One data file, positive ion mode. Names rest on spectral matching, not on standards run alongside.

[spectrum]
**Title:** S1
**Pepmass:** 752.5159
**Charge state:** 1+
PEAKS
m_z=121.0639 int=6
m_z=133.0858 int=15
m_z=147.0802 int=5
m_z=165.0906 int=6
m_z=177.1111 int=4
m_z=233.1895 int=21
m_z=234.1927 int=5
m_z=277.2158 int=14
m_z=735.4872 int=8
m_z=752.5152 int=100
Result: C38H74NO13+; most likely C38H70O13 as [M+NH4]+. No structure assigned. Confidence 0.96. RT 319 s.
Structure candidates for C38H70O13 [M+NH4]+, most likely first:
  0.48 CC(C)(C)CC(C)(C)c1ccc(OCCOCCOCCOCCOCCOCCOCCOCCOCCOCCOCCOCCO)cc1
  0.12 CCCCCCCCc1ccc(OCCOCCOCCOCCOCCOCCOCCOCCOCCOCCOCCOCCO)cc1
  0.40 other
Assigned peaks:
  121.0639 = C8H9O+
  133.0858 = C6H13O3+
  147.0802 = C10H11O+
  165.0906 = C10H13O2+
  177.1111 = C8H17O4+
  233.1895 = C16H25O+
  277.2158 = C18H29O2+
  735.4872 = C38H71O13+
  752.5152 = precursor

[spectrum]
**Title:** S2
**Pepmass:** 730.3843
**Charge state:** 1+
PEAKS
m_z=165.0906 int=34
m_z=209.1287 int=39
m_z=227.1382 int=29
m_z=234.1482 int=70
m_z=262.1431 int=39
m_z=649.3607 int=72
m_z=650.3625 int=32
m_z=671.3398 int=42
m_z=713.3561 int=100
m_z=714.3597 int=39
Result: C37H56N5O8S+; most likely C37H52N4O8S as [M+NH4]+. No structure assigned. Confidence 0.94. RT 201 s.
Assigned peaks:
  165.0906 = C10H13O2+
  209.1287 = C11H17N2O2+
  227.1382 = C11H19N2O3+
  234.1482 = C14H20NO2+
  262.1431 = C15H20NO3+
  671.3398 = C36H51N2O8S+
  713.3561 = C37H53N4O8S+

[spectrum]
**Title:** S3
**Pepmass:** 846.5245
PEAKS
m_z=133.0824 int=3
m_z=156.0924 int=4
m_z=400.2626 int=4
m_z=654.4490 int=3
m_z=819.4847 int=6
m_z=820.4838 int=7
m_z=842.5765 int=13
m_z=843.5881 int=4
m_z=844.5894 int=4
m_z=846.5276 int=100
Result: Unknown. RT 316 s.

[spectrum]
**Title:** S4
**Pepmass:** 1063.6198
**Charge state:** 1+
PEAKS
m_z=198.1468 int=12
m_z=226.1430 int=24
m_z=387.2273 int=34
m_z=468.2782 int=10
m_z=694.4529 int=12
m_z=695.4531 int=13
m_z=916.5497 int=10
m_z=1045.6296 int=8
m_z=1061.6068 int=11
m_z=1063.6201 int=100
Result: C57H84N8NaO10+; most likely C57H84N8O10 as [M+Na]+. No structure assigned. Another ion of the same compound would help confirm this. Confidence 0.91. RT 357 s.
Assigned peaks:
  226.1430 = C12H20NO3+
  1063.6201 = precursor

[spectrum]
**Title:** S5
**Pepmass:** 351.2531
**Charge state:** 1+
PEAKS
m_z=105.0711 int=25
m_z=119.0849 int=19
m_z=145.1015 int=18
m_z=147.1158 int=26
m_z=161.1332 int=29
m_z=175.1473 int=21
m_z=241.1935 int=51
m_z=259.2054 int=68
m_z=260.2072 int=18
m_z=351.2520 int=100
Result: Ion formula C21H35O4+; adduct and structure open. Confidence 1.00. RT 248 s.
Assigned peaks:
  119.0849 = C9H11+
  145.1015 = C11H13+
  147.1158 = C11H15+
  161.1332 = C12H17+
  175.1473 = C13H19+
  241.1935 = C18H25+
  259.2054 = C18H27O+
  351.2520 = precursor

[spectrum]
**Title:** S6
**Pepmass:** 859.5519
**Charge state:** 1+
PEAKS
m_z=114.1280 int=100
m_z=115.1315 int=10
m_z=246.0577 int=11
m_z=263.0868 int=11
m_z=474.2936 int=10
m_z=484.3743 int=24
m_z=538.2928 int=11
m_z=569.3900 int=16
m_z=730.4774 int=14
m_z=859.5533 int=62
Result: C45H75N6O10+; most likely C45H74N6O10 as [M+H]+. No structure assigned. Confidence 0.91. RT 196 s.
Assigned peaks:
  114.1280 = C7H16N+
  246.0577 = C4H12N3O9+
  484.3743 = C26H50N3O5+
  538.2928 = C30H40N3O6+
  859.5533 = precursor

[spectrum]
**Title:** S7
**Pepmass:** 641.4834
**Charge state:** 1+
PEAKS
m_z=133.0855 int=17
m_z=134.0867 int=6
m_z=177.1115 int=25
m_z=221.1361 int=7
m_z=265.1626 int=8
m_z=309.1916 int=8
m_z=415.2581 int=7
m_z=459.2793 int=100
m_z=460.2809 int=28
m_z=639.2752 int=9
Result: C33H69O11+; most likely C33H68O11 as [M+H]+. No structure assigned. Class: Organooxygen compounds. Confidence 0.93. RT 415 s.
Structure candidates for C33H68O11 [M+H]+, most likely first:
  0.24 CCCCCCCCCCCC(C)OCCOCCOCCOCCOCCOCCOCCOCCOCCOCCO
  0.04 C13-Alcohol-10-ethoxylate, CCCCCCCCCCCCCOCCOCCOCCOCCOCCOCCOCCOCCOCCOCCO
  0.72 other
Assigned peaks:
  133.0855 = C6H13O3+
  177.1115 = C8H17O4+
  265.1626 = C12H25O6+
  309.1916 = C14H29O7+
  459.2793 = C20H43O11+

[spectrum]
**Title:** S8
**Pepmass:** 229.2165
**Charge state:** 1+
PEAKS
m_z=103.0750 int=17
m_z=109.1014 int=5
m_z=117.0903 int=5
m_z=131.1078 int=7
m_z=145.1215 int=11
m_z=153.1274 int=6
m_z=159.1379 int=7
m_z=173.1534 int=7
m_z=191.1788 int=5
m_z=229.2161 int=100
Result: C14H29O2+; most likely C14H28O2 as [M+H]+. No structure assigned. Confidence 0.97. RT 451 s.
Assigned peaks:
  103.0750 = C5H11O2+
  109.1014 = C8H13+
  117.0903 = C6H13O2+
  145.1215 = C8H17O2+
  159.1379 = C9H19O2+
  173.1534 = C10H21O2+
  229.2161 = precursor

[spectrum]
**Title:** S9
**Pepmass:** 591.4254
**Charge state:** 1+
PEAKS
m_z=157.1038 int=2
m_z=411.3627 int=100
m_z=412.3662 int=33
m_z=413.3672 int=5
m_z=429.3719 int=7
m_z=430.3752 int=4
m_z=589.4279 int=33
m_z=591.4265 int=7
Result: C35H59O7+; most likely C35H58O7 as [M+H]+. No structure assigned. Confidence 0.95. RT 464 s.
Structure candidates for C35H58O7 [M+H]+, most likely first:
  0.47 CCC(CCC(C)C1CCC2C3C(=O)C=C4CC(OC5OC(CO)C(O)C(O)C5O)CCC4(C)C3CCC12C)C(C)C
  0.53 other
Assigned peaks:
  411.3627 = C29H47O+
  429.3719 = C29H49O2+
  591.4265 = precursor

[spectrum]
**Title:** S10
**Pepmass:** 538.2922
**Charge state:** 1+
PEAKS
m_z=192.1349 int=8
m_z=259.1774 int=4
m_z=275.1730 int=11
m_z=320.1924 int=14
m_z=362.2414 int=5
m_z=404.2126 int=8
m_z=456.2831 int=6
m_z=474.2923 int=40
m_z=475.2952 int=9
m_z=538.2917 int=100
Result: Tentative: Carmaphycin A (C25H45N3O6S, [M+Na]+), CCCCCC(=O)NC(C(=O)NC(CCS(C)=O)C(=O)NC(CC(C)C)C(=O)C1(C)CO1)C(C)C, or a close isomer. RT 196 s.
Assigned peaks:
  259.1774 = C14H24N2NaO+
  275.1730 = C14H24N2NaO2+
  320.1924 = C15H27N3NaO3+
  474.2923 = C24H41N3NaO5+
  538.2917 = precursor

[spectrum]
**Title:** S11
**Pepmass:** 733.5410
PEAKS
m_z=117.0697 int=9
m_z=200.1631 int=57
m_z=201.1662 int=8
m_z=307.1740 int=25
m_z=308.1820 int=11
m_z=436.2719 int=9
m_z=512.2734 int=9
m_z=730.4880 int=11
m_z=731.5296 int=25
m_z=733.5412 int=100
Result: Unassigned. RT 554 s.

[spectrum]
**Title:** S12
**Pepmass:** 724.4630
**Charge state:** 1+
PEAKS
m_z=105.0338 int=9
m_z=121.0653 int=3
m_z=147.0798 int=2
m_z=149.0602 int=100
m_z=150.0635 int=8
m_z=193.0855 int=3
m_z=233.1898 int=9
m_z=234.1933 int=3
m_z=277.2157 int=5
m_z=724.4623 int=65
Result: C39H66NO11+; most likely C39H62O11 as [M+NH4]+. No structure assigned. Class: Benzene and substituted derivatives. Confidence 0.98. RT 471 s.
Structure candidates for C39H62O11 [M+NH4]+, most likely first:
  0.43 CCCCCCCCc1ccc(OCCOCCOCCOCCOCCOCCOCCOCCOCCOC(=O)c2ccccc2)cc1
  0.08 CC(C)(C)CC(C)(C)c1ccc(OCCOCCOCCOCCOCCOCCOCCOCCOCCOC(=O)c2ccccc2)cc1 (in silico)
  0.49 other
Assigned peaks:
  105.0338 = C7H5O+
  149.0602 = C9H9O2+
  233.1898 = C16H25O+
  277.2157 = C18H29O2+
  724.4623 = precursor

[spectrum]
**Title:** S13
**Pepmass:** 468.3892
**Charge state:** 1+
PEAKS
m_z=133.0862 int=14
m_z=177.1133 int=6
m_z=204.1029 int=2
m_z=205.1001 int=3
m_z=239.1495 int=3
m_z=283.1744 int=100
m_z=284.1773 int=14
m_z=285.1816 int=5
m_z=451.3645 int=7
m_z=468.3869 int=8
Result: C24H54NO7+; most likely C24H50O7 as [M+NH4]+. No structure assigned. Confidence 0.95. RT 385 s.
Structure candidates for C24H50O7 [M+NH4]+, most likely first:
  0.45 Hexaethylene glycol monododecyl ether, CCCCCCCCCCCCOCCOCCOCCOCCOCCOCCO
  0.04 CCCCCCCCCCC(C)OCCOCCOCCOCCOCCOCCO (in silico)
  0.03 CCCCCCCC(CCCC)OCCOCCOCCOCCOCCOCCO
  0.48 other
Assigned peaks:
  283.1744 = C12H27O7+
  451.3645 = C24H51O7+
  468.3869 = precursor

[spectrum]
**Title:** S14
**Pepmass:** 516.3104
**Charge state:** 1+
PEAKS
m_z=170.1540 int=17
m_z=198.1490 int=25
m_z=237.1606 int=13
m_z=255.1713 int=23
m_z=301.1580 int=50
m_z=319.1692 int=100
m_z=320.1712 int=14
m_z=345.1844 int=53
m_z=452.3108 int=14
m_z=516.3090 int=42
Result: C25H46N3O6S+; most likely C25H45N3O6S as [M+H]+. No structure assigned. Class: Carboxylic acids and derivatives. Confidence 0.99. RT 195 s.
Structure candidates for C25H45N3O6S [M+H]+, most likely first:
  0.25 Carmaphycin A, CCCCCC(=O)NC(C(=O)NC(CC[S+](C)[O-])C(=O)NC(CC(C)C)C(=O)C1(C)CO1)C(C)C
  0.75 other
Assigned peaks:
  170.1540 = C10H20NO+
  198.1490 = C11H20NO2+
  237.1606 = C13H21N2O2+
  255.1713 = C13H23N2O3+
  301.1580 = C14H25N2O3S+
  319.1692 = C14H27N2O4S+
  345.1844 = C16H29N2O4S+
  452.3108 = C24H42N3O5+
  516.3090 = precursor

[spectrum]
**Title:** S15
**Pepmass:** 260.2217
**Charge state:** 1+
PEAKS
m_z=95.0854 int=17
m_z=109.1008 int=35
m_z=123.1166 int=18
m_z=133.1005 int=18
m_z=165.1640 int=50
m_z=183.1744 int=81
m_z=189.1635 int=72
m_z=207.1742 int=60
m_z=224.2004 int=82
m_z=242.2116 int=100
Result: C14H30NO3+; most likely C14H29NO3 as [M+H]+. No structure assigned. Class: Fatty Acyls. Confidence 1.00. RT 180 s.
Assigned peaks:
  95.0854 = C7H11+
  109.1008 = C8H13+
  123.1166 = C9H15+
  133.1005 = C10H13+
  165.1640 = C12H21+
  183.1744 = C12H23O+
  189.1635 = C14H21+
  207.1742 = C14H23O+
  224.2004 = C14H26NO+
  242.2116 = C14H28NO2+

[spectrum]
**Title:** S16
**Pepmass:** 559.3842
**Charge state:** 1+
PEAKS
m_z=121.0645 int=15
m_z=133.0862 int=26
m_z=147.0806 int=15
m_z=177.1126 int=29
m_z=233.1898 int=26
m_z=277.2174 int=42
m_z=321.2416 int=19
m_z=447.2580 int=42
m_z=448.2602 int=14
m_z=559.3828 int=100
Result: C30H55O9+; most likely C30H54O9 as [M+H]+. No structure assigned. Confidence 0.98. RT 325 s.
Structure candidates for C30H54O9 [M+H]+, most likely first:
  0.46 Anapoe-X-114, CC(C)(C)CC(C)(C)c1ccc(OCCOCCOCCOCCOCCOCCOCCOCCO)cc1
  0.54 other
Assigned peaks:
  121.0645 = C8H9O+
  133.0862 = C6H13O3+
  147.0806 = C10H11O+
  177.1126 = C8H17O4+
  233.1898 = C16H25O+
  277.2174 = C18H29O2+
  321.2416 = C20H33O3+
  447.2580 = C22H39O9+
  559.3828 = precursor

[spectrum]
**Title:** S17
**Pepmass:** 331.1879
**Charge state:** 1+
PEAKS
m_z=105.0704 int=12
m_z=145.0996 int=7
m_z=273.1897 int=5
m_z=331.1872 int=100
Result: Ion formula C18H28NaO4+; adduct and structure open. Confidence 0.93. RT 209 s.
Assigned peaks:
  105.0704 = C8H9+
  331.1872 = precursor

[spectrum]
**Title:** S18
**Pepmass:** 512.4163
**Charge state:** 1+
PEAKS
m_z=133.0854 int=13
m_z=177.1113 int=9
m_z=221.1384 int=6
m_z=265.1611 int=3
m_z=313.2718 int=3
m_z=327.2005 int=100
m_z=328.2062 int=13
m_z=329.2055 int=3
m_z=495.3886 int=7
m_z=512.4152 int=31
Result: C26H58NO8+; most likely C26H54O8 as [M+NH4]+. No structure assigned. Class: Organooxygen compounds. Confidence 0.93. RT 382 s.
Structure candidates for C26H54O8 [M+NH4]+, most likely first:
  0.18 Dodecylheptaglycol, CCCCCCCCCCCCOCCOCCOCCOCCOCCOCCOCCO
  0.07 CCCCCCCCCCC(C)OCCOCCOCCOCCOCCOCCOCCO (in silico)
  0.06 CCCCCCCC(CCCC)OCCOCCOCCOCCOCCOCCOCCO
  0.69 other
Assigned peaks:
  133.0854 = C6H13O3+
  177.1113 = C8H17O4+
  221.1384 = C10H21O5+
  327.2005 = C14H31O8+
  495.3886 = C26H55O8+
  512.4152 = precursor

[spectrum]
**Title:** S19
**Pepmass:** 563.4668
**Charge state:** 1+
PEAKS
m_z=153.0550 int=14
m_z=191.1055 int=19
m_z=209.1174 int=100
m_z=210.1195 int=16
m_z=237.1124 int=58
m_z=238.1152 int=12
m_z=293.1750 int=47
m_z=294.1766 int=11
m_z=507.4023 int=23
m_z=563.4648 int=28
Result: C35H63O5+; most likely C35H62O5 as [M+H]+. No structure assigned. Confidence 0.92. RT 611 s.
Assigned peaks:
  153.0550 = C8H9O3+
  191.1055 = C12H15O2+
  209.1174 = C12H17O3+
  237.1124 = C13H17O4+
  293.1750 = C17H25O4+
  507.4023 = C31H55O5+
  563.4648 = precursor

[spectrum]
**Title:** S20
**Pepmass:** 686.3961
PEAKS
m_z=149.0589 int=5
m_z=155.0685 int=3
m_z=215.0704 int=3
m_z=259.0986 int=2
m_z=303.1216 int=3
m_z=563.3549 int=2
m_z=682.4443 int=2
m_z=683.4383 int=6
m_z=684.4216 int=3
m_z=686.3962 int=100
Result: Not annotated. RT 477 s.

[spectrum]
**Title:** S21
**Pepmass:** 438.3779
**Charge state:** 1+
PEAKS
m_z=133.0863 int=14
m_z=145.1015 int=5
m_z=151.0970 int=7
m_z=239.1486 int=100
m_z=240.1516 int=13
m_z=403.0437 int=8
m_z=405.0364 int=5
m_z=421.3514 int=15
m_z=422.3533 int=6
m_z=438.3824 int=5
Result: C23H52NO6+; most likely C23H48O6 as [M+NH4]+. No structure assigned. Confidence 0.92. RT 431 s.
Structure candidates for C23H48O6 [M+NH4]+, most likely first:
  0.16 2-[2-[2-[2-(2-tridecoxyethoxy)ethoxy]ethoxy]ethoxy]ethanol, CCCCCCCCCCCCCOCCOCCOCCOCCOCCO
  0.12 CCCCCCCCCCCC(C)OCCOCCOCCOCCOCCO (in silico)
  0.72 other
Assigned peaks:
  145.1015 = C11H13+
  151.0970 = C6H15O4+
  239.1486 = C10H23O6+
  421.3514 = C23H49O6+
  438.3824 = precursor

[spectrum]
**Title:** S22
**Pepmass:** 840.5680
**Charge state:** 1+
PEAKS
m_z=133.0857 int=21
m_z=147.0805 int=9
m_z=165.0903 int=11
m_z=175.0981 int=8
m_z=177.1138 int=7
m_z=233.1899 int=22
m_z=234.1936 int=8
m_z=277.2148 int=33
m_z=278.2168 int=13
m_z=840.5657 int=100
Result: Ion formula C42H82NO15+; adduct and structure open. Confidence 0.90. RT 316 s.
Assigned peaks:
  133.0857 = C6H13O3+
  147.0805 = C10H11O+
  165.0903 = C10H13O2+
  175.0981 = C11H13NO+•
  177.1138 = C11H15NO+•
  233.1899 = C16H25O+
  277.2148 = C18H29O2+
  840.5657 = precursor

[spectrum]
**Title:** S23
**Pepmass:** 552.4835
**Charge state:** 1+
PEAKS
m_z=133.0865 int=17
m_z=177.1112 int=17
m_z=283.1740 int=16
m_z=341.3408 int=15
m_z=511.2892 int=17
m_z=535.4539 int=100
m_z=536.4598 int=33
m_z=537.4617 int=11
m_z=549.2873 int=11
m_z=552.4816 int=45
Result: C30H66NO7+; most likely C30H62O7 as [M+NH4]+. No structure assigned. Confidence 0.94. RT 612 s.
Structure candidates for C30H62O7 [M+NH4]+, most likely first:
  0.49 CCCCCCCCCCCCCCCCCCOCCOCCOCCOCCOCCOCCO
  0.51 other
Assigned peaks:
  283.1740 = C12H27O7+
  535.4539 = C30H63O7+
  552.4816 = precursor

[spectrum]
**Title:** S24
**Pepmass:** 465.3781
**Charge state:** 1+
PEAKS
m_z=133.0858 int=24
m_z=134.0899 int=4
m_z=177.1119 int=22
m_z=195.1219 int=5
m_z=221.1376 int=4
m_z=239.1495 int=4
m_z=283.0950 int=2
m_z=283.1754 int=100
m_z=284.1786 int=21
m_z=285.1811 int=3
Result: C25H53O7+; most likely C25H52O7 as [M+H]+. No structure assigned. Confidence 0.98. RT 426 s.
Structure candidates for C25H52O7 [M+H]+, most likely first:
  0.08 CCCCCCCCCCCCCOCCOCCOCCOCCOCCOCCO
  0.04 CCCCCCCCC(CCCC)OCCOCCOCCOCCOCCOCCO
  0.04 CCCCCCCC(CCCCC)OCCOCCOCCOCCOCCOCCO
  0.03 CCCCCCCCCCCC(C)OCCOCCOCCOCCOCCOCCO (in silico)
  0.81 other
Assigned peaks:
  195.1219 = C8H19O5+
  283.1754 = C12H27O7+

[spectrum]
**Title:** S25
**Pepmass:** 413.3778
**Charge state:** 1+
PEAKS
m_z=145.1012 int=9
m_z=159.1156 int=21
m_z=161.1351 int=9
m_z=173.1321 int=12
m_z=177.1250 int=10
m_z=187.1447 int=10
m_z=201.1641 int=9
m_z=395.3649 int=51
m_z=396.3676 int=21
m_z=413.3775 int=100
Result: Ion formula C29H49O+; adduct and structure open. Class: Steroids and steroid derivatives. Confidence 0.99. RT 420 s.
Assigned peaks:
  145.1012 = C11H13+
  159.1156 = C12H15+
  173.1321 = C13H17+
  201.1641 = C15H21+
  395.3649 = C29H47+
  413.3775 = precursor

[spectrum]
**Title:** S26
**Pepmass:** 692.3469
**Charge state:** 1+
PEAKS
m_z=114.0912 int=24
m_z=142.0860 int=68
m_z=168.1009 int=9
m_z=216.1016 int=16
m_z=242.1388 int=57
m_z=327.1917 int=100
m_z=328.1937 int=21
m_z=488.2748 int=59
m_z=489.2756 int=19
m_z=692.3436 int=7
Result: Best formula C38H42FN9O3 as [M+H]+; not identified further. RT 264 s.
Assigned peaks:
  114.0912 = C6H12NO+
  142.0860 = C7H12NO2+
  242.1388 = C13H16N5+
  692.3436 = precursor

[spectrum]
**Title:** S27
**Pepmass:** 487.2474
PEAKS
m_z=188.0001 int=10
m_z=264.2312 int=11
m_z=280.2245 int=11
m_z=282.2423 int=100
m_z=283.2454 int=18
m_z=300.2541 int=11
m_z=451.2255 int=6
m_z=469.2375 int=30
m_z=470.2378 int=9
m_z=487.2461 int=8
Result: Not annotated. RT 199 s.

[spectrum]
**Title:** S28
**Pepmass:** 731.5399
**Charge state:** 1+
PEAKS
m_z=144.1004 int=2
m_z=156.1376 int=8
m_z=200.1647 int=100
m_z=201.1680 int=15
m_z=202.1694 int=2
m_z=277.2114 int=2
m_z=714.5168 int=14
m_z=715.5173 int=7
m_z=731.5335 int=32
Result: Best formula C38H72N6O6 as [M+Na]+; not identified further. RT 546 s.
Assigned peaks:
  156.1376 = C9H18NO+
  200.1647 = C11H22NO2+
  714.5168 = C38H69N5NaO6+
  731.5335 = precursor

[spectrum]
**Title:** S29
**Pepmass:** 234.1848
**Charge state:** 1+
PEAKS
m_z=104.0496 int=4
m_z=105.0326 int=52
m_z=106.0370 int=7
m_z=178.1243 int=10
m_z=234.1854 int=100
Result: Ion formula C15H24NO+; adduct and structure open. Confidence 1.00. RT 271 s.
Assigned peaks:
  104.0496 = C7H6N+
  105.0326 = C7H5O+
  234.1854 = precursor

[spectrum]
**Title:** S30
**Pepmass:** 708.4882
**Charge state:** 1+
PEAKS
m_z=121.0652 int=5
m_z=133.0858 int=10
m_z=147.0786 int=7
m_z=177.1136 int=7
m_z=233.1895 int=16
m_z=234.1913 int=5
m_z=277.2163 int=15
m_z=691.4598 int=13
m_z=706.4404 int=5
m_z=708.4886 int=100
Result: Ion formula C36H70NO12+; adduct and structure open. Confidence 0.98. RT 319 s.
Assigned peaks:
  121.0652 = C8H9O+
  133.0858 = C6H13O3+
  177.1136 = C11H15NO+•
  233.1895 = C16H25O+
  277.2163 = C18H29O2+
  691.4598 = C36H67O12+
  708.4886 = precursor

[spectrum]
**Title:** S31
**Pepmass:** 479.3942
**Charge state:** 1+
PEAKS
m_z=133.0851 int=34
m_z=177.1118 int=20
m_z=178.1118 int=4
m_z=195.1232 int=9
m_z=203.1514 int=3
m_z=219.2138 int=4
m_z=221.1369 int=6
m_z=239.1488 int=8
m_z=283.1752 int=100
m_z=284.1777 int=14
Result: C26H55O7+; most likely C26H54O7 as [M+H]+. No structure assigned. Confidence 0.93. RT 466 s.
Structure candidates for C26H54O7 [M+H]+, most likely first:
  0.12 CCCCCCCCCCCCC(C)OCCOCCOCCOCCOCCOCCO (in silico)
  0.12 3,6,9,12,15,18-Hexaoxadotriacontan-1-ol, CCCCCCCCCCCCCCOCCOCCOCCOCCOCCOCCO
  0.76 other
Assigned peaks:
  195.1232 = C8H19O5+
  239.1488 = C10H23O6+
  283.1752 = C12H27O7+

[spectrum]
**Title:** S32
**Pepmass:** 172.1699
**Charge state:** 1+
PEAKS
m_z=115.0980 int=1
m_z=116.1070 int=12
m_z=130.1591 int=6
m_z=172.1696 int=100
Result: C10H22NO+; most likely C10H21NO as [M+H]+. No structure assigned. Confidence 0.94. RT 201 s.
Structure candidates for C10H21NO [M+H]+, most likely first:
  0.37 N,N-Dibutylacetamide, CCCCN(CCCC)C(C)=O
  0.63 other
Assigned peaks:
  116.1070 = C6H14NO+
  130.1591 = C8H20N+
  172.1696 = precursor

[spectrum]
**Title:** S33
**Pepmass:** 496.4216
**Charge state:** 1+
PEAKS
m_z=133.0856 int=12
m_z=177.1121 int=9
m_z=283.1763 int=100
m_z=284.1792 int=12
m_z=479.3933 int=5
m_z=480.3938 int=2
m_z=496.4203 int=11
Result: C26H58NO7+; most likely C26H54O7 as [M+NH4]+. No structure assigned. Confidence 0.97. RT 465 s.
Structure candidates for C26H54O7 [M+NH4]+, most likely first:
  0.28 3,6,9,12,15,18-Hexaoxadotriacontan-1-ol, CCCCCCCCCCCCCCOCCOCCOCCOCCOCCOCCO
  0.05 CCCCCCCCCCCCC(C)OCCOCCOCCOCCOCCOCCO (in silico)
  0.67 other
Assigned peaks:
  283.1763 = C12H27O7+
  479.3933 = C26H55O7+
  496.4203 = precursor

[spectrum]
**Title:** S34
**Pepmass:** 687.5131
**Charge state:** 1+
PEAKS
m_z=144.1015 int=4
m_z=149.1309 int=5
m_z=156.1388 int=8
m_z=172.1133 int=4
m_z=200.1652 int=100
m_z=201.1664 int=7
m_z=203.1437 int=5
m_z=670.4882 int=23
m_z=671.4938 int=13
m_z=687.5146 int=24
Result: Precursor ion composition C39H72N2NaO4S+; no structure assigned. RT 552 s.
Assigned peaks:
  144.1015 = C7H14NO2+
  156.1388 = C9H18NO+
  200.1652 = C11H22NO2+
  203.1437 = C14H19O+
  670.4882 = C39H69NNaO4S+
  671.4938 = C39H70NNaO4S+•
  687.5146 = precursor

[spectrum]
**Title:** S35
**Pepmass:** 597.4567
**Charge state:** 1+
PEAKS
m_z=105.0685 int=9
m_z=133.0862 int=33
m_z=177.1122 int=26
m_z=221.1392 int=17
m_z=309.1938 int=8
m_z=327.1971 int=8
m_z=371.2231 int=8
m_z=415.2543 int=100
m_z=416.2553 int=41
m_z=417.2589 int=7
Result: C31H65O10+; most likely C31H64O10 as [M+H]+. No structure assigned. Confidence 0.92. RT 418 s.
Structure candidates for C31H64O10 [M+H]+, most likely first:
  0.07 CCCCCCCCCCCC(C)OCCOCCOCCOCCOCCOCCOCCOCCOCCO (in silico)
  0.06 CCCCCCCCCCCCCOCCOCCOCCOCCOCCOCCOCCOCCOCCO
  0.04 CCCCCCCC(CCCCC)OCCOCCOCCOCCOCCOCCOCCOCCOCCO
  0.83 other
Assigned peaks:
  133.0862 = C6H13O3+
  177.1122 = C8H17O4+
  221.1392 = C10H21O5+
  415.2543 = C18H39O10+

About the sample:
Organism: Cyanobacteria
MS platform: maXis
Project: Cyanobacteria Plate 32 33 34
Keywords: cyanobacterial extracts
MassIVE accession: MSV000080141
